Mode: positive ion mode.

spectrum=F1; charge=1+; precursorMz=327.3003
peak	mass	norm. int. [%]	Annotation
1	57.0701	6	C4H9+
2	71.0603	100	C3H7N2+
3	71.0855	5	C5H11+
4	72.0443	56	C3H6NO+
5	89.0708	62	C3H9N2O+
6	95.0854	4	C7H11+
7	282.2782	36	C18H36NO+ (loss of CH3NO)
8	310.3097	8
END
Likely formula C19H38N2O2 ([M+H]+, ion C19H39N2O2+). (p = 0.93). Retention time: 798 s.
Chance of each structure for C19H38N2O2 [M+H]+: CCCCCCCCCCCCCCCC(=O)NCCNC=O (in silico) (0.07); N-(3-amino-3-oxopropyl)hexadecanamide, CCCCCCCCCCCCCCCC(=O)NCCC(N)=O (0.04); none of these (0.89)

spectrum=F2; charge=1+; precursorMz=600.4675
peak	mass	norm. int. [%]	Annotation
1	57.0700	30	C4H9+
2	71.0855	26	C5H11+
3	73.0647	9	C4H9O+
4	78.1087	4
5	85.1012	20	C6H13+
6	89.0596	100	C4H9O2+
7	117.0909	9	C6H13O2+
8	133.0858	33	C6H13O3+
9	146.1197	4
10	155.0917	5
11	177.1124	5	C8H17O4+
12	282.6982	4
END
Level 2: Polidocanol | C30H62O10 | [M+NH4]+ | CCCCCCCCCCCCOCCOCCOCCOCCOCCOCCOCCOCCOCCO Chain isomers are possible. Compound class: Organic oxygen compounds > Organooxygen compounds. Retention time: 799 s.

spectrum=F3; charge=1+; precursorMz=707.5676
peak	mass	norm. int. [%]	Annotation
1	322.3094	9	C21H40NO+
2	340.3199	33	C21H42NO2+
3	548.5395	14	C36H70NO2+
4	566.5491	100	C36H72NO3+
END
Likely formula C38H79N2O7P ([M+H]+, ion C38H80N2O7P+). Class: Organic phosphoric acids and derivatives. (p = 0.96). Retention time: 799 s.

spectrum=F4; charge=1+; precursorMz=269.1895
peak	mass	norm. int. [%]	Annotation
1	69.0698	4	C5H9+
2	80.9478	13
3	171.0803	46	C12H11O+ (loss of C7H14)
4	213.1271	100	C15H17O+ (loss of C4H8)
5	226.1344	9
6	227.1426	70	C16H19O+ (loss of C3H6)
7	269.1893	36	precursor
END
The ion is C19H25O+. (p = 1.00). Retention time: 799 s.

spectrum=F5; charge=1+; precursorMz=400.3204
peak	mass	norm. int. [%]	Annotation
1	57.0700	9
2	69.0699	12
3	71.0856	7
4	83.0854	9	C6H11+
5	95.0854	6	C7H11+
6	97.1011	8	C7H13+
7	119.0490	100	C8H7O+
8	135.1168	4	C10H15+
9	136.0755	30	C8H10NO+
10	218.1171	7	C13H16NO2+
11	232.1328	7	C14H18NO2+
12	246.1480	5	C15H20NO2+
13	400.3191	11	precursor
END
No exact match. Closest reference: FA 18:1 amide of phenethylamine ([M+H]+ 386.3417), shifted by +13.9793 (+O -H2). Likely C26H41NO2, observed as [M+H]+. Most simply CH2 oxidized to a carbonyl, position undetermined. Treat the relationship as a lead only. Retention time: 801 s.

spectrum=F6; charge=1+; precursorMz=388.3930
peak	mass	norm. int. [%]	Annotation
1	58.0653	14	C3H8N+
2	74.0600	3
3	77.0845	2
4	88.0216	3
5	89.0594	3
6	91.0541	42	C7H7+
7	111.8948	2
8	117.0400	2
9	155.9402	2
10	262.9257	2
11	296.3304	35	C20H42N+ (loss of C7H8)
12	352.3012	2
13	388.3927	100	precursor
END
N-Benzyldimethylstearyl ammonium, CCCCCCCCCCCCCCCCCC[N+](C)(C)Cc1ccccc1 or a close isomer (C27H50N, [M]+). Class: Benzene and substituted derivatives. (p = 0.95). Retention time: 803 s.
Chance of each structure for C27H50N [M]+: N-Benzyldimethylstearyl ammonium, CCCCCCCCCCCCCCCCCC[N+](C)(C)Cc1ccccc1 (0.95); none of these (0.05)

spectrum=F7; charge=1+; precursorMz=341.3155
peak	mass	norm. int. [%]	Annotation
1	80.9479	6
2	85.0760	22	C4H9N2+
3	86.0599	100	C4H8NO+
4	103.0865	48	C4H11N2O+
5	281.2939	11	C18H37N2+ (loss of C2H4O2)
6	282.2785	18	C18H36NO+ (loss of C2H5NO)
END
Likely formula C20H40N2O2 ([M+H]+, ion C20H41N2O2+). (p = 0.99). Retention time: 803 s.
Chance of each structure for C20H40N2O2 [M+H]+: CCCCCCCCCCCCCCCC(=O)NCCNC(C)=O (in silico) (0.20); none of these (0.80)

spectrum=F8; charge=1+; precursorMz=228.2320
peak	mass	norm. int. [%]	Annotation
1	57.0700	5	C4H9+
2	60.0445	14	C2H6NO+
3	71.0855	4	C5H11+
4	85.1009	3	C6H13+
5	90.8837	1
6	90.9767	1
7	91.9798	2
8	95.0852	1	C7H11+
9	105.9453	1
10	109.1008	2	C8H13+
11	175.1476	1
12	176.9395	1
13	228.2317	100	precursor
END
Likely formula C14H29NO ([M+H]+, ion C14H30NO+). (p = 0.89). Retention time: 804 s.
Chance of each structure for C14H29NO [M+H]+: N-dodecylacetamide, CCCCCCCCCCCCNC(C)=O (0.28); none of these (0.72)

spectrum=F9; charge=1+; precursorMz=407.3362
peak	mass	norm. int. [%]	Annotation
1	57.0701	37	C4H9+
2	71.0855	29	C5H11+
3	85.1011	22	C6H13+
4	89.0596	100
5	133.0858	29
6	376.2583	6
END
[M+H]+ of Laureth-5 (C22H46O6); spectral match. CCCCCCCCCCCCOCCOCCOCCOCCOCCO Branching and double-bond position are not determined by this spectrum. Compound class: Organic oxygen compounds / Organooxygen compounds. Retention time: 806 s.

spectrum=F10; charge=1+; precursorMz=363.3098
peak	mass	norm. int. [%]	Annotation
1	57.0701	31	C4H9+
2	71.0855	25	C5H11+
3	85.1011	21	C6H13+
4	89.0596	100
5	90.9766	4
6	107.0699	5	C4H11O3+
7	133.0858	27
8	198.2068	4
9	268.0518	4
10	280.3258	4
END
C20H42O5, [M+H]+: 3,6,9,12-Tetraoxatetracosan-1-ol or an isomer (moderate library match). CCCCCCCCCCCCOCCOCCOCCOCCO Branching and double-bond position are not determined by this spectrum. Retention time: 807 s.

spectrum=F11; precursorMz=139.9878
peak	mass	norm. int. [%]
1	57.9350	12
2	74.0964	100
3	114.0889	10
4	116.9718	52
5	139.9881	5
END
No annotation. Retention time: 807 s.

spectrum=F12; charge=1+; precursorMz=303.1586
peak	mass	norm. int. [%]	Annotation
1	159.0803	5	C11H11O+
2	173.1327	5	C13H17+
3	187.1482	8	C14H19+
4	200.1196	5
5	201.1271	25	C14H17O+
6	215.1426	47	C15H19O+ (loss of C3H4O3)
7	225.1273	10	C16H17O+ (loss of C2H6O3)
8	228.1141	10	C15H16O2+•
9	243.1374	100	C16H19O2+ (loss of C2H4O2)
10	256.1086	10	C16H16O3+•
11	271.1320	6	C17H19O3+ (loss of CH4O)
12	303.1583	56	precursor
END
The ion is C18H23O4+. (p = 0.98). Retention time: 808 s.

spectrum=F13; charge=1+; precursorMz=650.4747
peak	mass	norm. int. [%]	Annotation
1	55.0545	7	C4H7+
2	57.0701	58	C4H9+
3	67.0543	16	C5H7+
4	69.0699	36	C5H9+
5	71.0855	47	C5H11+
6	81.0698	45	C6H9+
7	83.0854	33	C6H11+
8	85.1011	31	C6H13+
9	95.0854	66	C7H11+
10	97.1011	42	C7H13+
11	109.1010	44	C8H13+
12	111.1167	26	C8H15+
13	123.1167	38	C9H15+
14	125.1324	5	C9H17+
15	137.1324	21	C10H17+
16	184.0732	8	C5H15NO4P+
17	211.2054	7	C14H27O+
18	225.2208	9	C15H29O+
19	240.2321	5	C15H30NO+
20	254.2468	8	C16H32NO+
21	271.2267	4	C16H31O3+
22	285.2411	5
23	299.2571	6	C18H35O3+
24	509.4559	100	C32H61O4+
END
The ion is C34H69NO8P+. Class: Glycerophospholipids. (p = 1.00). Retention time: 809 s.

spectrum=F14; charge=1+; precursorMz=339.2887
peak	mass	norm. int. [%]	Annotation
1	69.0698	55	C5H9+
2	80.9478	12
3	81.0697	18	C6H9+
4	83.0854	27	C6H11+
5	85.0649	11	C5H9O+
6	95.0854	42	C7H11+
7	97.1010	28	C7H13+
8	107.0852	12	C8H11+
9	109.1010	100	C8H13+
10	111.0802	25	C7H11O+
11	111.1167	18	C8H15+
12	113.0593	11
13	121.1011	31	C9H13+
14	123.1167	58	C9H15+
15	127.1116	12	C8H15O+
16	135.1167	22	C10H15+
17	137.0960	46
18	137.1323	19	C10H17+
19	139.1116	21	C9H15O+
20	149.1326	34	C11H17+
21	151.1479	50	C11H19+
22	163.1479	32	C12H19+
23	167.1434	8	C11H19O+
24	177.1274	12
25	177.1633	8	C13H21+
26	179.1428	9
27	191.1789	11	C14H23+
28	321.2781	39
END
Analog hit: MG 16:1 | [M+H-H2O]+ | delta +28.0313 | +C2H4. That gives C21H39O3+. The link is tentative. Retention time: 809 s.

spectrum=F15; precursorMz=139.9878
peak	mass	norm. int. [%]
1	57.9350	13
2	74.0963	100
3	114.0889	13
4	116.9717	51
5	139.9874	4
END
No annotation. Retention time: 817 s.

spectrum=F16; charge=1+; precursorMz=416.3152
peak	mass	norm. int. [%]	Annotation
1	55.0545	6	C4H7+
2	57.0701	12	C4H9+
3	67.0544	5	C5H7+
4	69.0699	19	C5H9+
5	81.0698	15	C6H9+
6	83.0854	23	C6H11+
7	85.1011	18	C6H13+
8	95.0854	21	C7H11+
9	97.1011	25	C7H13+
10	109.1012	9	C8H13+
11	111.1167	11	C8H15+
12	113.0959	34	C7H13O+
13	119.0490	78	C8H7O+
14	119.0854	14	C9H11+
15	120.0889	6
16	123.1168	8	C9H15+
17	133.1012	5	C10H13+
18	135.1167	5	C10H15+
19	136.0756	100	C8H10NO+
20	137.1324	6	C10H17+
21	147.1167	6	C11H15+
22	149.1322	4	C11H17+
23	161.1321	4	C12H17+
24	245.2256	6	C18H29+
25	253.2511	4
END
The ion is C26H42NO3+. (p = 0.95). Retention time: 823 s.

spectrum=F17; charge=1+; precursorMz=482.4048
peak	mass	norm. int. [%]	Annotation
1	57.0701	61	C4H9+
2	69.0700	8	C5H9+
3	71.0855	83	C5H11+
4	85.1011	100	C6H13+
5	87.0804	9	C5H11O+
6	89.0596	68
7	99.1166	9	C7H15+
8	123.0571	8
9	125.8528	6
10	133.0858	18
11	141.1636	13	C10H21+
12	191.0027	8
13	236.1484	7	C10H22NO5+
END
Likely formula C25H52O7 ([M+NH4]+, ion C25H56NO7+). Class: Organooxygen compounds. (p = 0.94). Retention time: 823 s.
Chance of each structure for C25H52O7 [M+NH4]+: CCCCCCCCCCOCC(C)OCC(C)OCC(C)OCCOCCOCCO (in silico) (0.21); CCCCCCCCCCCCCOCCOCCOCCOCCOCCOCCO (0.03); none of these (0.76)

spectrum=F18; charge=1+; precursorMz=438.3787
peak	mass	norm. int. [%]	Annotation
1	57.0701	27	C4H9+
2	71.0855	25	C5H11+
3	73.0648	5	C4H9O+
4	80.0698	5
5	85.1011	25	C6H13+
6	87.0441	6	C4H7O2+
7	89.0596	100
8	101.0505	5
9	105.0559	6
10	131.1067	9	C7H15O2+
11	133.0860	6
12	135.1184	6
13	177.1794	6
14	319.8118	5
15	322.7939	5
16	370.2143	5
END
Likely formula C23H48O6 ([M+NH4]+, ion C23H52NO6+). Class: Organooxygen compounds. (p = 0.92). Retention time: 831 s.
Chance of each structure for C23H48O6 [M+NH4]+: 2-[2-[2-[2-(2-tridecoxyethoxy)ethoxy]ethoxy]ethoxy]ethanol, CCCCCCCCCCCCCOCCOCCOCCOCCOCCO (0.28); none of these (0.72)

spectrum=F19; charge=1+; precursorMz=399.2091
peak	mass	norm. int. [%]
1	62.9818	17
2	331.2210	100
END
Unknown. Retention time: 833 s.

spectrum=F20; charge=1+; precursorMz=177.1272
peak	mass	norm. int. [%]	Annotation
1	56.0163	2
2	93.0696	3	C7H9+ (loss of C5H8O)
3	105.0697	3	C8H9+ (loss of C4H8O)
4	107.0855	4	C8H11+ (loss of C4H6O)
5	117.0698	3	C9H9+ (loss of C3H8O)
6	119.0854	23	C9H11+ (loss of C3H6O)
7	121.1012	5	C9H13+ (loss of C3H4O)
8	126.9350	2
9	131.0850	3	C10H11+ (loss of C2H6O)
10	133.1009	4	C10H13+ (loss of C2H4O)
11	135.0802	10	C9H11O+ (loss of C3H6)
12	135.1166	7	C10H15+ (loss of C2H2O)
13	135.9173	2
14	135.9263	5
15	137.0960	28	C9H13O+ (loss of C3H4)
16	142.0342	2
17	149.0959	5	C10H13O+ (loss of C2H4)
18	149.1320	12	C11H17+ (loss of CO)
19	153.9364	12
20	159.1168	6	C12H15+ (loss of H2O)
21	161.0956	11	C11H13O+ (loss of CH4)
22	177.1271	100	precursor
END
The ion is C12H17O+. (p = 0.98). Retention time: 834 s.

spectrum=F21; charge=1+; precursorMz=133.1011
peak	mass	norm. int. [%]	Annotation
1	91.0541	100	C7H7+ (loss of C3H6)
2	104.0621	12	C8H8+•
3	105.0697	26	C8H9+ (loss of C2H4)
4	133.1009	18	precursor
END
The ion is C10H13+. (p = 0.99). Retention time: 835 s.

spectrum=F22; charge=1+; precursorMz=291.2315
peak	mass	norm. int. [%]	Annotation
1	57.0701	33	C4H9+
2	72.0809	4
3	85.0650	10	C5H9O+
4	155.0940	5
5	179.1065	100	C11H15O2+
6	182.1116	4
7	235.1691	7	C15H23O2+ (loss of C4H8)
8	291.2319	11	precursor
END
Likely formula C19H30O2 ([M+H]+, ion C19H31O2+). (p = 0.98). Retention time: 846 s.
Chance of each structure for C19H30O2 [M+H]+: 1-(3,5-ditert-butyl-4-hydroxyphenyl)pentan-1-one, CCCCC(=O)c1cc(C(C)(C)C)c(O)c(C(C)(C)C)c1 (0.10); none of these (0.90)

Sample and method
Organism or sample type: Bacteroides thetaiotaomicron
Study design: Gut bacterium Bacteroides thetaiotaomicron was grown with alkyne-labelled palmitic acid to trace its sphingolipids to mouse host tissues. Wild-type and a sphingolipid-null mutant were compared for lipid transfer and effects on skin. These runs are bacterial culture MS analyses with isotope-labelled and alkyne-labelled precursors.
Genotype: wild type
Method: positive mode, data-dependent MS2
Strain: VPI-5482
Treatment: alkyne palmitic acid
Dataset: Labeled B. thetaiotaomicron sphingolipids and host systems
Tags: Metabolomics, Microbiome
MassIVE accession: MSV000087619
